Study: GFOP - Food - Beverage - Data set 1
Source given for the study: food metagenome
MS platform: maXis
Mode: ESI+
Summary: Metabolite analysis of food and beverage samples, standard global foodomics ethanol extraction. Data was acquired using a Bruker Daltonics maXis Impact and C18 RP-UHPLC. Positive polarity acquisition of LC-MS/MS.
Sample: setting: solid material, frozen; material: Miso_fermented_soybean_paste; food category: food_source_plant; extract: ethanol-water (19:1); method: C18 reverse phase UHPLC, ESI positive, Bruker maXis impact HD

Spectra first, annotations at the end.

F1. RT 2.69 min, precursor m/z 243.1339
{69.0704, 95} <C5H9+>
{84.0444, 941} <C4H6NO+>
{85.0497, 39}
{86.0967, 999} <C5H12N+>
{87.0977, 28}
{129.0657, 125} <C5H9N2O2+>
{132.1011, 205} <C6H14NO2+>
{152.1067, 20} <C9H14NO+ (loss of C2H5NO3)>
{169.1347, 37}
{197.1284, 149} <C10H17N2O2+ (loss of CH2O2)>
{198.1290, 20}
F2. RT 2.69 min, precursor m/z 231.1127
{118.0654, 47} <C8H8N+>
{130.0649, 179} <C9H8N+ indolylmethyl (quinolinium)>
{143.0727, 401} <C10H9N+•>
{144.0783, 90}
{146.0597, 99} <C9H8NO+ (loss of C4H7NO)>
{154.0651, 122} <C11H8N+ (loss of C2H7NO2)>
{155.0710, 24}
{156.0803, 110} <C11H10N+ (loss of C2H5NO2)>
{157.0884, 111} <C11H11N+•>
{158.0960, 999} <C11H12N+ (loss of C2H3NO2)>
{159.0996, 104}
{167.0735, 36}
{168.0805, 312} <C12H10N+ (loss of CH5NO2)>
{169.0859, 67}
{170.0951, 23}
{188.0699, 45} <C11H10NO2+ (loss of C2H5N)>
{196.0742, 24}
{214.0860, 41} <C13H12NO2+ (loss of NH3)>
F3. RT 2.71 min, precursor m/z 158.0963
{115.0539, 116} <C9H7+ (loss of C2H5N)>
{116.0614, 72}
{117.0570, 89}
{118.0621, 28}
{128.0500, 41} <C9H6N+ (loss of C2H6)>
{129.0688, 28}
{130.0649, 84} <C9H8N+ (loss of C2H4)>
{131.0685, 27}
{141.0681, 21}
{142.0654, 124} <C10H8N+ (loss of CH4)>
{143.0727, 999} <C10H9N+•>
{144.0763, 100}
{156.0804, 76}
{158.0961, 197} <precursor>
F4. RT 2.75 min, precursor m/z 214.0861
{115.0516, 23}
{130.0662, 55}
{143.0718, 25}
{144.0802, 77} <C10H10N+ (loss of C3H2O2)>
{154.0655, 323} <C11H8N+ (loss of C2H4O2)>
{155.0714, 56}
{167.0726, 360} <C12H9N+•>
{168.0800, 999} <C12H10N+ (loss of CH2O2)>
{169.0844, 130}
{170.0957, 21}
{172.0760, 26}
{196.0725, 51}
F5. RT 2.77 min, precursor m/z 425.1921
{116.0705, 141} <C5H10NO2+>
{120.0802, 185} <C8H10N+>
{132.0800, 66} <C9H10N+>
{144.0804, 44} <C10H10N+>
{162.0888, 50}
{171.0798, 55} <C12H11O+>
{198.0899, 182}
{202.0859, 42} <C12H12NO2+>
{228.1007, 78} <C14H14NO2+>
{242.1016, 53} <C11H16NO5+>
{246.1138, 197}
{247.1183, 84}
{263.1378, 129} <C14H19N2O3+>
{264.1230, 999} <C14H18NO4+>
{265.1268, 194}
{282.1341, 47} <C14H20NO5+>
{341.1495, 527} <C19H21N2O4+ (loss of CH8O4)>
{342.1560, 89}
{371.1622, 50}
{389.1706, 540} <C20H25N2O6+ (loss of 2 H2O)>
{390.1780, 123} <C20H26N2O6+•>
{407.1818, 73} <C20H27N2O7+ (loss of H2O)>
F6. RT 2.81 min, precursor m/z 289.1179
{130.0645, 49} <C9H8N+>
{155.0731, 37}
{156.0820, 74}
{158.0942, 36}
{167.0702, 55} <C9H11O3+>
{168.0794, 177}
{170.0961, 999} <C12H12N+>
{171.1001, 147}
{180.0807, 185} <C13H10N+>
{181.0857, 63}
{182.0974, 89}
{183.0968, 40}
{184.0768, 46}
{188.0708, 38}
{198.0909, 78} <C13H12NO+ (loss of C2H5NO3)>
{208.0746, 67} <C14H10NO+ (loss of CH7NO3)>
{210.0927, 169}
{212.0710, 75} <C13H10NO2+ (loss of C2H7NO2)>
{216.1022, 290} <C13H14NO2+ (loss of C2H3NO2)>
{217.1039, 66}
{226.0852, 102} <C14H12NO2+ (loss of CH5NO2)>
{272.0950, 66}
F7. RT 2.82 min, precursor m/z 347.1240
{193.0758, 289} <C13H9N2+>
{195.0914, 281} <C13H11N2+>
{206.0834, 172} <C14H10N2+•>
{210.0799, 113}
{211.0862, 999} <C13H11N2O+>
{212.0900, 145}
{219.0919, 130} <C15H11N2+>
{221.0709, 265} <C14H9N2O+>
{222.0775, 189} <C14H10N2O+•>
{223.0854, 126} <C14H11N2O+>
{235.0862, 195} <C15H11N2O+>
{239.0814, 370} <C14H11N2O2+>
{247.0860, 195} <C16H11N2O+>
{265.0966, 264} <C16H13N2O2+ (loss of CH6O4)>
{275.0815, 142} <C17H11N2O2+ (loss of H8O4)>
{283.1072, 482} <C16H15N2O3+ (loss of CH2O2 + H2O)>
{293.0923, 401} <C17H13N2O3+ (loss of 3 H2O)>
{301.1182, 642} <C16H17N2O4+ (loss of CH2O2)>
{311.1022, 663} <C17H15N2O4+ (loss of 2 H2O)>
{312.1053, 129}
{329.1132, 589} <C17H17N2O5+ (loss of H2O)>
{347.1230, 216} <precursor>
F8. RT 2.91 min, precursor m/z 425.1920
{114.0550, 45} <C5H8NO2+>
{116.0702, 148} <C5H10NO2+>
{120.0808, 194} <C8H10N+>
{132.0792, 69}
{144.0802, 45} <C10H10N+>
{162.0917, 49} <C10H12NO+>
{198.0913, 175} <C13H12NO+>
{202.0869, 59} <C12H12NO2+>
{228.1017, 71} <C14H14NO2+>
{242.1016, 62} <C11H16NO5+>
{244.0968, 46} <C14H14NO3+>
{246.1115, 179} <C14H16NO3+>
{247.1189, 75}
{263.1374, 138}
{264.1230, 999} <C14H18NO4+>
{265.1268, 140}
{341.1497, 571} <C19H21N2O4+ (loss of CH8O4)>
{342.1519, 144}
{371.1604, 59} <C20H23N2O5+ (loss of 3 H2O)>
{389.1708, 466} <C20H25N2O6+ (loss of 2 H2O)>
{390.1723, 135}
{407.1818, 114} <C20H27N2O7+ (loss of H2O)>
F9. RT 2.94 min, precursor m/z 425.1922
{116.0702, 150} <C5H10NO2+>
{120.0804, 136} <C8H10N+>
{132.0803, 67} <C9H10N+>
{144.0802, 46} <C10H10N+>
{162.0914, 62} <C10H12NO+>
{171.0799, 44} <C12H11O+>
{198.0919, 147} <C13H12NO+>
{202.0863, 47} <C12H12NO2+>
{228.1022, 74} <C14H14NO2+>
{242.1022, 41} <C11H16NO5+>
{246.1130, 175} <C14H16NO3+>
{247.1183, 57}
{263.1385, 122} <C14H19N2O3+>
{264.1228, 999} <C14H18NO4+>
{265.1268, 137}
{282.1310, 44}
{341.1504, 527}
{342.1533, 112}
{371.1610, 57}
{389.1711, 470} <C20H25N2O6+ (loss of 2 H2O)>
{390.1755, 91}
{407.1804, 76} <C20H27N2O7+ (loss of H2O)>
F10. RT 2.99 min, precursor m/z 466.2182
{130.0674, 124}
{132.1043, 83}
{150.0910, 431} <C9H12NO+>
{180.1001, 142}
{182.1153, 145}
{188.0713, 240} <C11H10NO2+>
{198.1140, 273} <C13H14N2+•>
{205.0973, 131} <C11H13N2O2+>
{216.1225, 999} <C10H18NO4+>
{217.1243, 118}
{226.1047, 120}
{283.1047, 164} <C13H17NO6+•>
{331.1277, 92} <C17H19N2O5+>
{355.1182, 104} <C20H19O6+>
{373.1307, 108}
{382.1767, 624} <C21H24N3O4+ (loss of CH8O4)>
{383.1818, 199}
{394.1759, 98} <C22H24N3O4+ (loss of H8O4)>
{412.1878, 237}
{430.1980, 424} <C22H28N3O6+ (loss of 2 H2O)>
{431.1999, 142}
{448.2081, 87} <C22H30N3O7+ (loss of H2O)>
F11. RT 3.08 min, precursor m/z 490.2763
{164.1069, 97} <C10H14NO+>
{194.1169, 73} <C11H16NO2+>
{212.1290, 205}
{213.1280, 45} <C15H17O+>
{215.1394, 168} <C10H19N2O3+>
{216.1216, 174}
{229.1543, 67} <C11H21N2O3+>
{230.1388, 999} <C11H20NO4+>
{231.1418, 107}
{248.1479, 151}
{261.1600, 61} <C15H21N2O2+>
{309.1821, 107}
{328.2178, 52}
{341.1744, 72} <C21H25O4+>
{406.2335, 372} <C21H32N3O5+ (loss of CH8O4)>
{407.2357, 105}
{436.2449, 112} <C22H34N3O6+ (loss of 3 H2O)>
{437.2444, 52}
{454.2556, 420} <C22H36N3O7+ (loss of 2 H2O)>
{455.2553, 115}
{472.2642, 81} <C22H38N3O8+ (loss of H2O)>
{490.2699, 54} <precursor>
F12. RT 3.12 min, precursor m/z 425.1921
{116.0703, 157} <C5H10NO2+>
{120.0806, 154} <C8H10N+>
{132.0807, 59} <C9H10N+>
{144.0804, 44} <C10H10N+>
{162.0914, 62} <C10H12NO+>
{198.0911, 120} <C13H12NO+>
{202.0867, 40} <C12H12NO2+>
{210.0915, 35}
{228.1022, 74} <C14H14NO2+>
{242.1023, 52} <C11H16NO5+>
{246.1123, 157} <C14H16NO3+>
{247.1186, 61}
{263.1388, 134} <C14H19N2O3+>
{264.1230, 999} <C14H18NO4+>
{265.1266, 166}
{282.1334, 50} <C14H20NO5+>
{341.1497, 442} <C19H21N2O4+ (loss of CH8O4)>
{342.1533, 95}
{371.1606, 49} <C20H23N2O5+ (loss of 3 H2O)>
{389.1715, 498}
{390.1753, 110}
{407.1812, 109} <C20H27N2O7+ (loss of H2O)>
F13. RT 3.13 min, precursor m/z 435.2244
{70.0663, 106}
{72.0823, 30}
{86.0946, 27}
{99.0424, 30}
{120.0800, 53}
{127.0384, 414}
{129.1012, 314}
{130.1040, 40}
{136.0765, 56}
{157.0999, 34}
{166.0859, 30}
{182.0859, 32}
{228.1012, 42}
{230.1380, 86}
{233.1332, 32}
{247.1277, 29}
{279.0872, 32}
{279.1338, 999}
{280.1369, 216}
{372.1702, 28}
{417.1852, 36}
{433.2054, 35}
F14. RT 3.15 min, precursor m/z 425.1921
{114.0548, 42} <C5H8NO2+>
{116.0702, 147} <C5H10NO2+>
{120.0805, 165} <C8H10N+>
{132.0801, 66} <C9H10N+>
{144.0803, 48} <C10H10N+>
{162.0913, 61} <C10H12NO+>
{171.0802, 42} <C12H11O+>
{198.0910, 161} <C13H12NO+>
{202.0863, 47} <C12H12NO2+>
{228.1016, 79} <C14H14NO2+>
{242.1021, 54} <C11H16NO5+>
{246.1120, 157} <C14H16NO3+>
{247.1191, 67}
{263.1387, 122} <C14H19N2O3+>
{264.1230, 999} <C14H18NO4+>
{265.1263, 159}
{282.1330, 45} <C14H20NO5+>
{341.1495, 482} <C19H21N2O4+ (loss of CH8O4)>
{342.1529, 97}
{389.1707, 441} <C20H25N2O6+ (loss of 2 H2O)>
{390.1745, 97}
{407.1816, 77} <C20H27N2O7+ (loss of H2O)>
F15. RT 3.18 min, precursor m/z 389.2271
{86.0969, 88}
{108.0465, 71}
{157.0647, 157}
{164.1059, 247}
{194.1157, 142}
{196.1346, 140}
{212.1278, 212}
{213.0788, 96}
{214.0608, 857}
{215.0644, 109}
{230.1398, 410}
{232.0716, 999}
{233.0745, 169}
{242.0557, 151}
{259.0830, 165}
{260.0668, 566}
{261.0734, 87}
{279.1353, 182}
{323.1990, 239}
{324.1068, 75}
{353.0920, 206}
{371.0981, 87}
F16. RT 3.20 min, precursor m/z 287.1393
{170.0970, 71} <C12H12N+>
{181.0771, 54}
{182.0829, 278} <C12H10N2+•>
{183.0883, 90}
{193.0758, 114} <C13H9N2+ (loss of C3H10O3)>
{195.0921, 96} <C13H11N2+ (loss of C3H8O3)>
{197.0715, 55} <C12H9N2O+ (loss of C4H10O2)>
{206.0839, 145} <C14H10N2+•>
{207.0911, 179} <C14H11N2+ (loss of C2H8O3)>
{208.0992, 374} <C14H12N2+•>
{209.1070, 481} <C14H13N2+ (loss of C2H6O3)>
{210.1084, 60}
{219.0908, 89} <C15H11N2+ (loss of CH8O3)>
{220.0997, 44}
{221.1059, 59}
{223.1216, 73}
{233.1065, 181} <C16H13N2+ (loss of 3 H2O)>
{251.1169, 312} <C16H15N2O+ (loss of 2 H2O)>
{252.1199, 53}
{269.1283, 999} <C16H17N2O2+ (loss of H2O)>
{270.1312, 134}
{287.1394, 47} <precursor>
F17. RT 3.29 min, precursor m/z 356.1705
{91.0547, 111} <C7H7+>
{105.0692, 78} <C8H9+>
{112.0394, 67} <C5H6NO2+>
{120.0802, 527} <C8H10N+>
{127.0384, 72} <C6H7O3+>
{130.0662, 80}
{132.0805, 185} <C9H10N+>
{135.0787, 77}
{143.0579, 88}
{144.0792, 121}
{162.0907, 115} <C10H12NO+>
{194.1174, 242} <C11H16NO2+>
{198.0914, 126}
{202.0864, 104}
{228.1050, 67}
{246.1126, 304} <C14H16NO3+>
{264.1226, 539} <C14H18NO4+ (loss of C3H8O3)>
{265.1270, 75}
{272.1277, 237} <C16H18NO3+ (loss of CH8O4)>
{320.1490, 999} <C17H22NO5+ (loss of 2 H2O)>
{321.1516, 138}
{338.1600, 296} <C17H24NO6+ (loss of H2O)>
F18. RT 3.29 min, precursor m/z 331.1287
{149.0595, 331} <C9H9O2+>
{207.0907, 209} <C14H11N2+>
{208.1002, 203} <C14H12N2+•>
{211.0844, 138} <C10H13NO4+•>
{213.0672, 341}
{221.1088, 282}
{223.0891, 209}
{224.0937, 252} <C14H12N2O+•>
{225.1003, 148} <C11H15NO4+•>
{231.0900, 314}
{235.0874, 195}
{241.0617, 313}
{249.1016, 678} <C16H13N2O+ (loss of CH6O4)>
{250.1053, 145}
{267.1118, 731} <C16H15N2O2+ (loss of CH2O2 + H2O)>
{277.0970, 756} <C17H13N2O2+ (loss of 3 H2O)>
{278.0999, 139}
{285.1231, 445} <C16H17N2O3+ (loss of CH2O2)>
{295.1066, 999} <C17H15N2O3+ (loss of 2 H2O)>
{296.1085, 201}
{313.1170, 568} <C17H17N2O4+ (loss of H2O)>
{331.1291, 246} <precursor>
F19. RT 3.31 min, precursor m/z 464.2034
{114.0553, 244} <C5H8NO2+>
{125.0708, 189} <C6H9N2O+>
{130.0644, 279} <C9H8N+>
{144.0802, 357} <C10H10N+>
{156.0793, 163}
{159.0915, 238} <C10H11N2+>
{170.0596, 252} <C11H8NO+>
{171.0766, 343} <C7H11N2O3+>
{183.0906, 114} <C12H11N2+>
{210.0916, 175} <C14H12NO+>
{240.1015, 482} <C15H14NO2+>
{258.1125, 473} <C15H16NO3+>
{276.1229, 470} <C15H18NO4+>
{285.1240, 685} <C16H17N2O3+>
{286.1275, 143}
{297.1097, 113} <C16H15N3O3+•>
{303.1344, 999} <C16H19N2O4+>
{304.1363, 174}
{315.1193, 313} <C13H19N2O7+>
{321.1448, 198} <C16H21N2O5+>
{428.1832, 122}
{464.2033, 107} <precursor>
F20. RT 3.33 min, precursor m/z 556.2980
{116.0702, 85} <C5H10NO2+>
{136.0760, 44} <C8H10NO+>
{209.0910, 161} <C10H13N2O3+>
{212.1283, 68} <C11H18NO3+>
{213.1234, 999} <C10H17N2O3+>
{214.1270, 136}
{215.1378, 136}
{227.1018, 284} <C10H15N2O4+>
{229.1563, 43}
{230.1388, 197}
{245.1112, 78}
{261.1621, 51}
{279.1347, 51}
{280.1204, 86}
{298.1780, 42}
{309.1803, 46} <C16H25N2O4+>
{316.1872, 39}
{326.1702, 58} <C15H24N3O5+>
{470.2270, 118}
{471.2313, 44}
{518.2510, 190}
{519.2507, 56}
F21. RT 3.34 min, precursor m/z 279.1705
{69.0703, 75} <C5H9+>
{86.0963, 999} <C5H12N+>
{87.1004, 56}
{120.0806, 648} <C8H10N+>
{121.0834, 25}
{130.0657, 39}
{131.0501, 38}
{166.0862, 164} <C9H12NO2+>
F22. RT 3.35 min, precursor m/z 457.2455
{70.0643, 182} <C4H8N+>
{116.0724, 132}
{120.0811, 486} <C8H10N+>
{126.0556, 118} <C6H8NO2+>
{130.0662, 114}
{188.0712, 192} <C11H10NO2+>
{190.1210, 68}
{192.0657, 208} <C10H10NO3+>
{205.0948, 143}
{213.1230, 999} <C10H17N2O3+>
{214.1253, 170}
{217.0996, 71}
{217.1341, 543} <C13H17N2O+>
{220.1341, 70}
{245.1265, 341}
{246.1308, 74}
{266.0794, 74}
{270.1216, 180} <C12H18N2O5+•>
{280.1617, 74}
{310.1743, 548}
{311.1823, 96}
{316.1327, 272} <C21H18NO2+>
F23. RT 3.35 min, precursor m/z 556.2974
{116.0698, 92} <C5H10NO2+>
{164.1087, 32}
{173.1261, 35}
{209.0927, 139} <C10H13N2O3+>
{213.1230, 999} <C10H17N2O3+>
{214.0811, 32}
{214.1275, 140}
{215.1392, 39}
{227.1015, 301} <C10H15N2O4+>
{229.1510, 37}
{230.1379, 50} <C11H20NO4+>
{245.1124, 64} <C10H17N2O5+>
{279.1356, 36}
{280.1161, 105} <C12H16N4O4+•>
{326.1710, 94} <C15H24N3O5+>
{331.1332, 35}
{344.1849, 45} <C20H26NO4+>
{359.1591, 63}
{470.2295, 74}
{518.2497, 113}
{519.2534, 55}
{554.2735, 40}
F24. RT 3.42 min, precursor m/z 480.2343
{130.0656, 99} <C9H8N+>
{159.0904, 81}
{164.1058, 237} <C10H14NO+>
{188.0712, 224} <C11H10NO2+>
{194.1163, 108}
{196.1326, 146} <C11H18NO2+>
{205.0981, 149}
{212.1286, 258} <C11H18NO3+>
{230.1389, 999} <C11H20NO4+>
{231.1427, 144}
{239.1391, 70} <C12H19N2O3+>
{248.1491, 87} <C11H22NO5+>
{283.1074, 97}
{301.1566, 131} <C20H19N3+•>
{318.1817, 106} <C17H24N3O3+>
{331.1294, 93} <C17H19N2O5+>
{396.1915, 574} <C22H26N3O4+ (loss of CH8O4)>
{397.1944, 198}
{426.2027, 120} <C23H28N3O5+ (loss of 3 H2O)>
{444.2144, 331}
{445.2173, 102}
{462.2228, 100} <C23H32N3O7+ (loss of H2O)>
F25. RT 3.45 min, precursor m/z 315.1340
{86.0963, 63} <C5H12N+>
{149.0602, 116} <C9H9O2+>
{157.1323, 157}
{167.0600, 163} <C11H7N2+>
{168.0603, 65}
{185.0700, 446} <C11H9N2O+>
{186.0740, 107}
{193.0768, 61} <C13H9N2+>
{198.0660, 171}
{211.0859, 562} <C13H11N2O+>
{213.0636, 145}
{214.0599, 126}
{222.0801, 109}
{232.0689, 90}
{235.0869, 194} <C15H11N2O+ (loss of C2H8O3)>
{236.0930, 127}
{239.0820, 316} <C14H11N2O2+ (loss of C3H8O2)>
{247.0867, 253} <C16H11N2O+ (loss of CH8O3)>
{265.0951, 131}
{283.1071, 999} <C16H15N2O3+ (loss of CH4O)>
{284.1125, 190}
{299.0780, 209}

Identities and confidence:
F1 (243.1339): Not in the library, but it fragments like Pyroglutamylvaline (CC(C)C(NC(=O)C1CCC(=O)N1)C(=O)O) offset by +14.0157 = +CH2. 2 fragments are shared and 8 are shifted. Formula C11H18N2O4, [M+H]+. Likely change: one more CH2 (methylated form or homolog). The scaffold is a hypothesis.
F2 (231.1127): Level 2: Tetrahydroharman-3-carboxylic acid | C13H14N2O2 | [M+H]+ | CC1NC(C(=O)O)Cc2c1[nH]c1ccccc21. Belongs to Harmala alkaloids.
F3 (158.0963): Composition C11H12N+; not identified further. May be an in-source fragment.
F4 (214.0861): Likely formula C13H11NO2 ([M+H]+, ion C13H12NO2+). Confidence 0.95.
F5 (425.1921): Likely formula C20H28N2O8 ([M+H]+, ion C20H29N2O8+). Likely class: Carboxylic acids and derivatives. Confidence 0.99.
Candidates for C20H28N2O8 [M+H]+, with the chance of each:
  O=C(CNC(Cc1ccccc1)C(=O)N1CCCC1C(=O)O)C(O)C(O)C(O)CO (in silico) 19%
  O=C(O)C1CCCN1C(=O)C(Cc1ccccc1)NCC1(O)OC(CO)C(O)C1O (in silico) 4%
  not listed 77%
F6 (289.1179): Likely formula C15H16N2O4 ([M+H]+, ion C15H17N2O4+). Confidence 0.99.
Candidates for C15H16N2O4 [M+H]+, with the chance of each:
  O=C(O)CCC1NC(C(=O)O)Cc2c1[nH]c1ccccc21 49%
  O=C(O)CCC1(C(=O)O)NCCc2c1[nH]c1ccccc21 9%
  not listed 42%
F7 (347.1240): Likely formula C17H18N2O6 ([M+H]+, ion C17H19N2O6+). Confidence 0.99.
Candidates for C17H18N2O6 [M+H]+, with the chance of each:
  O=C(O)c1cc2c([nH]c3ccccc32)c(C(O)CC(O)C(O)CO)n1 (in silico) 14%
  not listed 86%
F8 (425.1920): Likely formula C20H28N2O8 ([M+H]+, ion C20H29N2O8+). Likely class: Carboxylic acids and derivatives.
Candidates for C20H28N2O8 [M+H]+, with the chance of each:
  O=C(CNC(Cc1ccccc1)C(=O)N1CCCC1C(=O)O)C(O)C(O)C(O)CO (in silico) 19%
  O=C(O)C1CCCN1C(=O)C(Cc1ccccc1)NCC1(O)OC(CO)C(O)C1O (in silico) 4%
  not listed 77%
F9 (425.1922): Likely formula C20H28N2O8 ([M+H]+, ion C20H29N2O8+). Likely class: Carboxylic acids and derivatives.
Candidates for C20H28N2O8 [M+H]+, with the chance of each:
  O=C(CNC(Cc1ccccc1)C(=O)N1CCCC1C(=O)O)C(O)C(O)C(O)CO (in silico) 19%
  O=C(O)C1CCCN1C(=O)C(Cc1ccccc1)NCC1(O)OC(CO)C(O)C1O (in silico) 4%
  not listed 77%
F10 (466.2182): Likely formula C22H31N3O8 ([M+H]+, ion C22H32N3O8+). Likely class: Carboxylic acids and derivatives. Confidence 0.95.
Candidates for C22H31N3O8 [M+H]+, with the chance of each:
  CC(C)C(NCC(=O)C(O)C(O)C(O)CO)C(=O)NC(Cc1c[nH]c2ccccc12)C(=O)O (in silico) 12%
  CC(C)C(NCC1(O)OC(CO)C(O)C1O)C(=O)NC(Cc1c[nH]c2ccccc12)C(=O)O (in silico) 7%
  not listed 81%
F11 (490.2763): Likely formula C22H39N3O9 ([M+H]+, ion C22H40N3O9+). Likely class: Carboxylic acids and derivatives. Confidence 0.94.
F12 (425.1921): Likely formula C20H28N2O8 ([M+H]+, ion C20H29N2O8+). Likely class: Carboxylic acids and derivatives.
Candidates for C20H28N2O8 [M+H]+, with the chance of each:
  O=C(CNC(Cc1ccccc1)C(=O)N1CCCC1C(=O)O)C(O)C(O)C(O)CO (in silico) 19%
  O=C(O)C1CCCN1C(=O)C(Cc1ccccc1)NCC1(O)OC(CO)C(O)C1O (in silico) 4%
  not listed 77%
F13 (435.2244): No annotation.
F14 (425.1921): Likely formula C20H28N2O8 ([M+H]+, ion C20H29N2O8+). Likely class: Carboxylic acids and derivatives. Confidence 0.99.
Candidates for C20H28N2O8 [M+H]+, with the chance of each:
  O=C(CNC(Cc1ccccc1)C(=O)N1CCCC1C(=O)O)C(O)C(O)C(O)CO (in silico) 19%
  O=C(O)C1CCCN1C(=O)C(Cc1ccccc1)NCC1(O)OC(CO)C(O)C1O (in silico) 4%
  not listed 77%
F15 (389.2271): Not annotated.
F16 (287.1393): Likely formula C16H18N2O3 ([M+H]+, ion C16H19N2O3+). Likely class: Harmala alkaloids.
Candidates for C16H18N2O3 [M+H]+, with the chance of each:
  5-(9H-pyrido[3,4-b]indol-1-yl)pentane-1,2,5-triol, OCC(O)CCC(O)c1nccc2c1[nH]c1ccccc12 (in silico) 7%
  CC(C(O)CO)C(O)c1nccc2c1[nH]c1ccccc12 (in silico) 5%
  OCC(O)C(O)CCc1nccc2c1[nH]c1ccccc12 (in silico) 3%
  not listed 85%
F17 (356.1705): Likely formula C17H25NO7 ([M+H]+, ion C17H26NO7+). Likely class: Carboxylic acids and derivatives. Confidence 0.98.
F18 (331.1287): Likely formula C17H18N2O5 ([M+H]+, ion C17H19N2O5+). Likely class: Harmala alkaloids. Confidence 0.98.
F19 (464.2034): Likely formula C22H29N3O8 ([M+H]+, ion C22H30N3O8+). Confidence 0.91.
Candidates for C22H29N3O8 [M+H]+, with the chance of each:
  O=C(CNC(Cc1c[nH]c2ccccc12)C(=O)N1CCCC1C(=O)O)C(O)C(O)C(O)CO (in silico) 8%
  NC(Cc1cn(C2OC(CO)C(O)C(O)C2O)c2ccccc12)C(=O)N1CCCC1C(=O)O (in silico) 3%
  not listed 89%
F20 (556.2980): Likely formula C25H41N5O9 ([M+H]+, ion C25H42N5O9+).
Candidates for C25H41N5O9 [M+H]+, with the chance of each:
  CC(=O)NC(C(=O)NC(C(=O)NC(C(=O)N1CCCC1C(=O)N1CCCC1C(=O)O)C(C)C)C(C)O)C(C)O (in silico) 21%
  not listed 79%
F21 (279.1705): Putatively H-Leu-Phe-OH (C15H22N2O3, [M+H]+): CC(C)CC(N)C(=O)NC(Cc1ccccc1)C(=O)O Stereochemistry is not determined. Belongs to Carboxylic acids and derivatives.
F22 (457.2455): Likely formula C24H32N4O5 ([M+H]+, ion C24H33N4O5+). Likely class: Polypeptides. Confidence 0.95.
Candidates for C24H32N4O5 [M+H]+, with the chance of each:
  NC(Cc1ccccc1)C(=O)N1CCCC1C(=O)N1CCCC1C(=O)N1CCCC1C(=O)O (in silico) 22%
  not listed 78%
F23 (556.2974): Likely formula C25H41N5O9 ([M+H]+, ion C25H42N5O9+). Confidence 0.94.
Candidates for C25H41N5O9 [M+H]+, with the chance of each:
  CC(=O)NC(C(=O)NC(C(=O)NC(C(=O)N1CCCC1C(=O)N1CCCC1C(=O)O)C(C)C)C(C)O)C(C)O (in silico) 21%
  not listed 79%
F24 (480.2343): Likely formula C23H33N3O8 ([M+H]+, ion C23H34N3O8+). Likely class: Carboxylic acids and derivatives. Confidence 0.94.
Candidates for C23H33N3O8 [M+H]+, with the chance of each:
  CC(C)CC(NCC(=O)C(O)C(O)C(O)CO)C(=O)NC(Cc1c[nH]c2ccccc12)C(=O)O (in silico) 15%
  CCC(C)C(NCC(=O)C(O)C(O)C(O)CO)C(=O)NC(Cc1c[nH]c2ccccc12)C(=O)O (in silico) 4%
  not listed 81%
F25 (315.1340): Likely formula C17H18N2O4 ([M+H]+, ion C17H19N2O4+). Likely class: Harmala alkaloids.
Candidates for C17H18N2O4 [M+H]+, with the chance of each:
  COC(CC(=O)c1nccc2c1[nH]c1ccccc12)C(O)CO (in silico) 13%
  not listed 87%
